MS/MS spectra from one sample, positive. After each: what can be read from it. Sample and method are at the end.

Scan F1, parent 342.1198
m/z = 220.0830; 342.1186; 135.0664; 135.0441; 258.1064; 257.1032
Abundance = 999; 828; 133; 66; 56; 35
annotation = C9H10N5O2+; C16H16N5O4+ precursor; C6H7N4+; C8H7O2+; -; -
Result: Likely formula C16H15N5O4 ([M+H]+, ion C16H16N5O4+). Confidence 0.95. Retention 4.0 min.
Ranked candidates for C16H15N5O4 [M+H]+: 0.45 clathridine A, CN1C(=O)N=C(Nc2nc(Cc3ccc4c(c3)OCO4)cn2C)C1=O; 0.20 CNC1=NC(=Nc2nc(Cc3ccc4c(c3)OCO4)cn2C)C(=O)O1; 0.35 something else

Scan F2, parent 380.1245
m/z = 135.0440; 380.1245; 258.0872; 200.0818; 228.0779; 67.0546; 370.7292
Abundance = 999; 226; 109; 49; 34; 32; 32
annotation = C8H7O2+; C20H18N3O5+ precursor; C13H12N3O3+; C11H10N3O+; -; -; -
Result: Likely formula C20H17N3O5 ([M+H]+, ion C20H18N3O5+). Class: Benzodioxoles. Confidence 0.93. Retention 4.1 min.

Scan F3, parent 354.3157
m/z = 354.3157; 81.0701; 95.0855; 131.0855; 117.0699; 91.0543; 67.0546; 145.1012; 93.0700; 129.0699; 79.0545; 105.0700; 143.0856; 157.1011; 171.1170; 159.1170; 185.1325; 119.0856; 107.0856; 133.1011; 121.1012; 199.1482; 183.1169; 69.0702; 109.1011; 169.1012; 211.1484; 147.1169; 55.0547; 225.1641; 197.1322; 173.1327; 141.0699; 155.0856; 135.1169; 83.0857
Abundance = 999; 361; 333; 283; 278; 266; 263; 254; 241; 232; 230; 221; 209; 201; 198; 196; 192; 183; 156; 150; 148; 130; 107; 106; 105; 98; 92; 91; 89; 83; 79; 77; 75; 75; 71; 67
annotation = C25H40N+ precursor; C6H9+; C7H11+; C10H11+; C9H9+; C7H7+; C5H7+; C11H13+; C7H9+; C10H9+; C6H7+; C8H9+; C11H11+; C12H13+; C13H15+; C12H15+; C14H17+; C9H11+; C8H11+; C10H13+; -; C15H19+; C14H15+; C5H9+; C8H13+; C13H13+; C16H19+; C11H15+; C4H7+; C17H21+; C15H17+; C13H17+; C11H9+; C12H11+; C10H15+; C6H11+
Result: Level 4: C25H40N+. Retention 4.2 min.

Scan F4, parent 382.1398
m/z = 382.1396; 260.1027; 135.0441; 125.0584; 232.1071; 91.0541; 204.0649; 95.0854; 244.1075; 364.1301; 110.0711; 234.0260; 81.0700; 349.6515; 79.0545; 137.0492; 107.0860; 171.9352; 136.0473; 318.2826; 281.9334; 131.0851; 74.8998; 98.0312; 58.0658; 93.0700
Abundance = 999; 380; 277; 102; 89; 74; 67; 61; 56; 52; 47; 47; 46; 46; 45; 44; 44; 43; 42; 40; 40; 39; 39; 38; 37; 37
annotation = C20H20N3O5+ precursor; C13H14N3O3+; C8H7O2+; C5H7N3O+•; C12H14N3O2+; C7H7+; C11H10NO3+; C7H11+; C13H14N3O2+; C20H18N3O4+ (H2O lost); C5H8N3+; -; C6H9+; -; C6H7+; -; C8H11+; -; -; -; -; C10H11+; -; -; C3H8N+; C7H9+
Result: Likely formula C20H19N3O5 ([M+H]+, ion C20H20N3O5+). Confidence 0.80. Retention 4.1 min.

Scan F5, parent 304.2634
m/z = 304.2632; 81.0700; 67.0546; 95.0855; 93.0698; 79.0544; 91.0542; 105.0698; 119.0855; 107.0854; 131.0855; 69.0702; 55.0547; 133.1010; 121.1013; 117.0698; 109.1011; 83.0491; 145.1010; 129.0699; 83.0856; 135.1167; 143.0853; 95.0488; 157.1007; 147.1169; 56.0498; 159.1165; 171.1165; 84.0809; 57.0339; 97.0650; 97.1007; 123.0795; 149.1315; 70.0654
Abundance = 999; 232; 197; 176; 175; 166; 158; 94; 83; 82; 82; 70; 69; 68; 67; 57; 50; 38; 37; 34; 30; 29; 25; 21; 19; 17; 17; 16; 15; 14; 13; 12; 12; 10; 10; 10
annotation = C20H34NO+ precursor; C6H9+; C5H7+; C7H11+; C7H9+; C6H7+; C7H7+; C8H9+; C9H11+; C8H11+; C10H11+; C5H9+; C4H7+; C10H13+; -; C9H9+; C8H13+; C5H7O+; C11H13+; C10H9+; C6H11+; C10H15+; C11H11+; C6H7O+; C12H13+; C11H15+; C3H6N+; C12H15+; -; C5H10N+; C3H5O+; C6H9O+; C7H13+; C8H11O+; C11H17+; C4H8N+
Result: The ion is C20H34NO+. Confidence 1.00. Retention 4.0 min.

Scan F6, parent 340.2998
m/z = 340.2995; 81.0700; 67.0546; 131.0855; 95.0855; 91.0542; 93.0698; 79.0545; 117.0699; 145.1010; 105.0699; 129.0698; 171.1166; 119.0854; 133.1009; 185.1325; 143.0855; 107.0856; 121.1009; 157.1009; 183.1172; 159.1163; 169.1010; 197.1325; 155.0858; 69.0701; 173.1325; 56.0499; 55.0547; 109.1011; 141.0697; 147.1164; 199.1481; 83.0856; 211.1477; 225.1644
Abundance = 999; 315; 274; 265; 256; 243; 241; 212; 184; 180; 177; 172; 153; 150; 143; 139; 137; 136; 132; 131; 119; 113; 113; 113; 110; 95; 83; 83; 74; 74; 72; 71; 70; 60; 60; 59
annotation = C24H38N+ precursor; C6H9+; C5H7+; C10H11+; C7H11+; C7H7+; C7H9+; C6H7+; C9H9+; C11H13+; C8H9+; C10H9+; C13H15+; C9H11+; C10H13+; C14H17+; C11H11+; C8H11+; -; C12H13+; C14H15+; C12H15+; C13H13+; C15H17+; C12H11+; C5H9+; C13H17+; C3H6N+; C4H7+; C8H13+; C11H9+; C11H15+; C15H19+; C6H11+; C16H19+; C17H21+
Result: Tentative composition C24H38N+. Confidence 0.59. Retention 4.0 min.

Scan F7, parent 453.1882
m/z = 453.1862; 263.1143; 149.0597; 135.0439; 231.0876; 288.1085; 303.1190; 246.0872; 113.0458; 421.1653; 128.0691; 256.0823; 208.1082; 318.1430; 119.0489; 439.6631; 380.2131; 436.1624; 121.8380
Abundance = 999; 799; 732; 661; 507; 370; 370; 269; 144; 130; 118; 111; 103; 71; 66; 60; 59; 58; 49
annotation = C22H25N6O5+ precursor; C12H15N4O3+; C9H9O2+; C8H7O2+; C11H11N4O2+; C13H14N5O3+; C13H15N6O3+; C12H12N3O3+; -; -; -; C12H10N5O2+; C10H14N3O2+; -; C8H7O+; -; -; C22H22N5O5+ (NH3 lost); -
Result: Likely formula C22H24N6O5 ([M+H]+, ion C22H25N6O5+). Confidence 0.91. Retention 4.1 min.

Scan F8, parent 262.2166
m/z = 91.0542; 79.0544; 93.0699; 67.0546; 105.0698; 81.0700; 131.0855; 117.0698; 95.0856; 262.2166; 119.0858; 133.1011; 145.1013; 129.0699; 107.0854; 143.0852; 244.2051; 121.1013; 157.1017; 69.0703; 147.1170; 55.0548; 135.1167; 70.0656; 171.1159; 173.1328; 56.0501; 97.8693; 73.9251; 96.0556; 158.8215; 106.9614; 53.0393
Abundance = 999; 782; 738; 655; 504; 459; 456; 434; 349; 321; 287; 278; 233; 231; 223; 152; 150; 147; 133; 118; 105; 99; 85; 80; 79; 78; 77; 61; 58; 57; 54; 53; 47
annotation = C7H7+; C6H7+; C7H9+; C5H7+; C8H9+; C6H9+; C10H11+; C9H9+; C7H11+; C17H28NO+ precursor; C9H11+; C10H13+; C11H13+; C10H9+; C8H11+; C11H11+; C17H26N+ (H2O lost); -; -; C5H9+; C11H15+; C4H7+; C10H15+; C4H8N+; -; C13H17+ (C4H11NO lost); C3H6N+; -; -; -; -; -; C4H5+
Result: The ion is C17H28NO+. Confidence 0.99. Retention 4.1 min.

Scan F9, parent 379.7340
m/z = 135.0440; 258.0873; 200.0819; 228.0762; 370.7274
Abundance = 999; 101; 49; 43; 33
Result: Unassigned. Retention 4.1 min.

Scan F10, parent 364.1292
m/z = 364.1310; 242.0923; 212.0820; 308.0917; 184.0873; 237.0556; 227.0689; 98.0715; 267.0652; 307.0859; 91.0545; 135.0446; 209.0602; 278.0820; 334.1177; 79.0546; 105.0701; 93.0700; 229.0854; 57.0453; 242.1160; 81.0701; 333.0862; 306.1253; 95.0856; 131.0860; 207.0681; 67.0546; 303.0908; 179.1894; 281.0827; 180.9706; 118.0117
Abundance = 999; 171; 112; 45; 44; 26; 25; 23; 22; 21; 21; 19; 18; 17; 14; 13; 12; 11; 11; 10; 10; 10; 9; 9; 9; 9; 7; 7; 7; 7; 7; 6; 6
annotation = C20H18N3O4+ precursor; C13H12N3O2+; C12H10N3O+; C18H14NO4+ (C2H4N2 lost); C11H10N3+; -; C12H9N3O2+•; C4H8N3+; C16H11O4+ (C4H7N3 lost); -; C7H7+; C8H7O2+; C14H9O2+; C17H12NO3+ (C3H6N2O lost); C19H16N3O3+ (CH2O lost); C6H7+; C8H9+; C7H9+; C14H13O3+; C2H5N2+; -; C6H9+; C19H13N2O4+ (CH5N lost); -; C7H11+; C10H11+; -; C5H7+; -; -; -; -; -
Result: Likely formula C20H17N3O4 ([M+H]+, ion C20H18N3O4+). Class: Benzodioxoles. Confidence 0.94. Retention 4.1 min.

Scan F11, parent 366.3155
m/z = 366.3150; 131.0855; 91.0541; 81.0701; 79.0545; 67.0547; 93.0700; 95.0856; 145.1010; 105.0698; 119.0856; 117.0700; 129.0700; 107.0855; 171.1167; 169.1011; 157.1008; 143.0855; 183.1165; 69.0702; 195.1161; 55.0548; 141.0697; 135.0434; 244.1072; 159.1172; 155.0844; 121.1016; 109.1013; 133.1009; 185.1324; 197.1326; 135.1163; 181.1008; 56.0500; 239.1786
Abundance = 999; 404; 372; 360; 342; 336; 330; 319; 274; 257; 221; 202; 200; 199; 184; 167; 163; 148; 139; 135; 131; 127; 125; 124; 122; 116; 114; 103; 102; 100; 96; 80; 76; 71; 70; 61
annotation = C26H40N+ precursor; C10H11+; C7H7+; C6H9+; C6H7+; C5H7+; C7H9+; C7H11+; C11H13+; C8H9+; C9H11+; C9H9+; C10H9+; C8H11+; C13H15+; C13H13+; C12H13+; C11H11+; C14H15+; C5H9+; C15H15+; C4H7+; C11H9+; -; -; C12H15+; -; -; C8H13+; C10H13+; C14H17+; C15H17+; C10H15+; C14H13+; C3H6N+; C18H23+
Result: Precursor ion composition C26H40N+; no structure assigned. Retention 4.0 min.

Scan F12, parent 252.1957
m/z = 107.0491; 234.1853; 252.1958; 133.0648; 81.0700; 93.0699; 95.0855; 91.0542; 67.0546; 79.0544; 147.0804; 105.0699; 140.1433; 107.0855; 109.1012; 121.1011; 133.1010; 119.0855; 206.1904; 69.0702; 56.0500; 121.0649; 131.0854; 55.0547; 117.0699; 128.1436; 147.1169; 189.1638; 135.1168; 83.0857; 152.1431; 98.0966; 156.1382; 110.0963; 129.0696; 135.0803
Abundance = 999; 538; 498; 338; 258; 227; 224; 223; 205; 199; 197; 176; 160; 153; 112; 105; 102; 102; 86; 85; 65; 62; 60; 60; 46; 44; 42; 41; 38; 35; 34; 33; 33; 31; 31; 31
annotation = C7H7O+; C15H24NO+ (H2O lost); C15H26NO2+ precursor; C9H9O+; C6H9+; C7H9+; C7H11+; C7H7+; C5H7+; C6H7+; -; C8H9+; C9H18N+; C8H11+; C8H13+; -; C10H13+; C9H11+; C14H24N+ (CH2O2 lost); C5H9+; C3H6N+; C8H9O+; C10H11+; C4H7+; C9H9+; C8H18N+; C11H15+; C14H21+ (CH5NO2 lost); -; -; -; -; -; -; -; -
Result: The ion is C15H26NO2+. Confidence 0.99. Retention 4.0 min.

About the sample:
Source given for the study: environmental samples
Acquired on: Q Exactive
Sample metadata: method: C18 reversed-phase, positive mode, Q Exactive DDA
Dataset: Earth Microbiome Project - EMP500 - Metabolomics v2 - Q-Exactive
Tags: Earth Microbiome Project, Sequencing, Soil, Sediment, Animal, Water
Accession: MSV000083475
